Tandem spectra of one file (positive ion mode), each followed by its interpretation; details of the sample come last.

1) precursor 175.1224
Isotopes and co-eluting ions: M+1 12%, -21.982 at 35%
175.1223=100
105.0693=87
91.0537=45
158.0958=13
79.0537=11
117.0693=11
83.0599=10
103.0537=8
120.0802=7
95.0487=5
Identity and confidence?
Likely formula C11H14N2 ([M+H]+, ion C11H15N2+). Eluted at 2.9 min. CE 35.
Peak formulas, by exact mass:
  175.1223 C11H15N2+ (precursor)
  158.0958 C11H12N+ (NH3 lost)
  120.0802 C8H10N+ (C3H5N lost)
  117.0693 C9H9+ (C2H6N2 lost)
  105.0693 C8H9+ (C3H6N2 lost)
  103.0537 C8H7+ (C3H8N2 lost)
  91.0537 C7H7+ (C4H8N2 lost)
  83.0599 C4H7N2+ (C7H8 lost)
  79.0537 C6H7+ (C5H8N2 lost)

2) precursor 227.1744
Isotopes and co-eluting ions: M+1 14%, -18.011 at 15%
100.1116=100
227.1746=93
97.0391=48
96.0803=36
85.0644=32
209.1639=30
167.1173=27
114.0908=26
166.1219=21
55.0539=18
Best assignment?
Best ion formula, uncertain: C12H23N2O2+. Eluted at 2.8 min. CE 35.
Peak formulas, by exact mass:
  227.1746 C12H23N2O2+ (precursor)
  209.1639 C12H21N2O+ (H2O lost)
  167.1173 C9H15N2O+ (C3H8O lost)
  166.1219 C10H16NO+ (C2H7NO lost)
  114.0908 C6H12NO+
  100.1116 C6H14N+
  97.0391 C4H5N2O+
  96.0803 C6H10N+
  85.0644 C5H9O+
  55.0539 C4H7+

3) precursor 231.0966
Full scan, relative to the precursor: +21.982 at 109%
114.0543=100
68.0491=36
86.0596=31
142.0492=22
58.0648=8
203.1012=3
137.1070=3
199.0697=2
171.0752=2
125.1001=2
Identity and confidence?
Likely formula C9H14N2O5 ([M+H]+, ion C9H15N2O5+). Eluted at 2.9 min. CE 35.
Chance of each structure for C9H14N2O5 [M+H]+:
  COC(=O)CNC(=O)C1CC(O)CN1C=O (in silico): 0.15
  CC(NC(=O)C1CC(O)CN1C=O)C(=O)O (in silico): 0.03
  none of these: 0.82
Peak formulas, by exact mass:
  142.0492 C6H8NO3+ (C3H7NO2 lost)
  114.0543 C5H8NO2+
  86.0596 C4H8NO+
  68.0491 C4H6N+
  58.0648 C3H8N+

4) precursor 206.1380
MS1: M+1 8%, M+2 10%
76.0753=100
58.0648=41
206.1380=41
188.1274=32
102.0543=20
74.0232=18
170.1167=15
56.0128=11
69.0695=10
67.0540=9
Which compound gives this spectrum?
[M+H]+ of Dexpanthenol (C9H19NO4); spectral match. CC(C)(CO)C(O)C(=O)NCCCO. Eluted at 2.8 min. CE 35.
Peak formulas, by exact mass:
  206.1380 C9H20NO4+ (precursor)
  188.1274 C9H18NO3+ (H2O lost)
  170.1167 C9H16NO2+ (2 H2O lost)
  102.0543 C4H8NO2+ (*C(=O)NCCCO)
  76.0753 C3H10NO+
  74.0232 C2H4NO2+
  69.0695 C5H9+
  67.0540 C5H7+
  58.0648 C3H8N+
  56.0128 C2H2NO+

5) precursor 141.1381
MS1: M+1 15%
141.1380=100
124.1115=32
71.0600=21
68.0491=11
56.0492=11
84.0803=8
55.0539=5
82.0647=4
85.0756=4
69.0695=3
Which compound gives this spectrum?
Likely formula C8H16N2 ([M+H]+, ion C8H17N2+). Eluted at 2.9 min. CE 35.
Peak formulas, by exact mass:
  141.1380 C8H17N2+ (precursor)
  124.1115 C8H14N+ (NH3 lost)
  85.0756 C4H9N2+ (C4H8 lost)
  84.0803 C5H10N+ (C3H7N lost)
  82.0647 C5H8N+ (C3H9N lost)
  71.0600 C3H7N2+ (C5H10 lost)
  69.0695 C5H9+ (C3H8N2 lost)
  68.0491 C4H6N+ (C4H11N lost)
  56.0492 C3H6N+ (C5H11N lost)
  55.0539 C4H7+ (C4H10N2 lost)

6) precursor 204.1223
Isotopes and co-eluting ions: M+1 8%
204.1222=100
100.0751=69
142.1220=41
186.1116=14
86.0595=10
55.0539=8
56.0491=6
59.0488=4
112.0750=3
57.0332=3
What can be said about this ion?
Composition C9H18NO4+; not identified further. Eluted at 2.9 min. CE 35.
Peak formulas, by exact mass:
  204.1222 C9H18NO4+ (precursor)
  186.1116 C9H16NO3+ (H2O lost)
  142.1220 C8H16NO+ (CH2O3 lost)
  112.0750 C6H10NO+ (C3H8O3 lost)
  100.0751 C5H10NO+
  86.0595 C4H8NO+
  59.0488 C3H7O+
  57.0332 C3H5O+
  56.0491 C3H6N+
  55.0539 C4H7+

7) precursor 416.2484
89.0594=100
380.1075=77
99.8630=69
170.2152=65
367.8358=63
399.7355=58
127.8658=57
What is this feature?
No confident match or formula. Eluted at 2.8 min. CE 35.

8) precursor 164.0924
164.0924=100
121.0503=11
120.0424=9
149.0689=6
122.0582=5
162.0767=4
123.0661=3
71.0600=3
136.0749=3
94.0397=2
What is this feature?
Neutral formula C7H9N5 ([M+H]+); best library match 6-dimethylaminopurine, SMILES N(C)(C)c1ncnc2nc[nH]c12. Class: Organoheterocyclic compounds / Imidazopyrimidines. Eluted at 2.8 min. CE 35.
Peak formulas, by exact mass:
  164.0924 C7H10N5+ (precursor)
  149.0689 C6H7N5+•
  123.0661 C5H7N4+ (C2H3N lost)
  122.0582 C5H6N4+•
  121.0503 C5H5N4+ (C2H5N lost)
  120.0424 C5H4N4+•
  94.0397 C4H4N3+ (C3H6N2 lost)
  71.0600 C3H7N2+ (C4H3N3 lost)

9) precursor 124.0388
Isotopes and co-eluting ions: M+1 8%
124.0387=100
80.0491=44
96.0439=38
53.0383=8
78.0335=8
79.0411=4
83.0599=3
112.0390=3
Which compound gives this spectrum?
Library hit: nicotinic acid; C6H5NO2; [M+H]+; O=C(O)c1cccnc1. Alternative with the same formula: Isonicotinic acid (O=C(O)c1ccncc1). Eluted at 2.9 min. CE 35.
Peak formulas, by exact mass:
  124.0387 C6H6NO2+ (precursor)
  96.0439 C5H6NO+ (CO lost)
  80.0491 C5H6N+ (CO2 lost)
  78.0335 C5H4N+ (CH2O2 lost)
  53.0383 C4H5+ (C2HNO2 lost)

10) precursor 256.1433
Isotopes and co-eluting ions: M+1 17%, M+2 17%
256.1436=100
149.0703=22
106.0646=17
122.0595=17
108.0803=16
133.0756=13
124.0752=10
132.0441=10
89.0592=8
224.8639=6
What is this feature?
Best ion formula, uncertain: C15H18N3O+. Eluted at 2.9 min. CE 35.
Peak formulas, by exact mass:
  256.1436 C15H18N3O+ (precursor)
  149.0703 C8H9N2O+
  133.0756 C8H9N2+
  132.0441 C8H6NO+
  124.0752 C7H10NO+
  122.0595 C7H8NO+
  108.0803 C7H10N+
  106.0646 C7H8N+

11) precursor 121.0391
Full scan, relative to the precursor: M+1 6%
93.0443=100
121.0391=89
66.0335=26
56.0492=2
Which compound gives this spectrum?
Composition C6H5N2O+; not identified further. Eluted at 2.9 min. CE 35.
Chance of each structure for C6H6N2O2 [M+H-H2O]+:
  Urocanic acid, O=C(O)C=Cc1cnc[nH]1: 0.30
  none of these: 0.70
Peak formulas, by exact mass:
  121.0391 C6H5N2O+ (precursor)
  93.0443 C5H5N2+ (CO lost)
  66.0335 C4H4N+ (C2HNO lost)

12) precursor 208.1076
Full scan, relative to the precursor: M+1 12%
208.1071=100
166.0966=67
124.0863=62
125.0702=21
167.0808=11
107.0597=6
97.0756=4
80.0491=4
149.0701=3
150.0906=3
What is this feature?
Composition C10H14N3O2+; not identified further. Eluted at 2.8 min. CE 35.
Peak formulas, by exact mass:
  208.1071 C10H14N3O2+ (precursor)
  167.0808 C8H11N2O2+ (C2H3N lost)
  166.0966 C8H12N3O+ (C2H2O lost)
  150.0906 C9H12NO+ (CH2N2O lost)
  149.0701 C8H9N2O+ (C2H5NO lost)
  125.0702 C6H9N2O+ (C4H5NO lost)
  124.0863 C6H10N3+ (C4H4O2 lost)
  107.0597 C6H7N2+
  97.0756 C5H9N2+
  80.0491 C5H6N+

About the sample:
Sample origin: Homo sapiens
MS platform: Obitrap ID-X Tribrid
Method: HILIC, positive ESI, metabolomics
Material: tibial bone
Clinical group: deceased body donor
Time: 219 days post-mortem
Decomposition stage: Skeletonised
Project: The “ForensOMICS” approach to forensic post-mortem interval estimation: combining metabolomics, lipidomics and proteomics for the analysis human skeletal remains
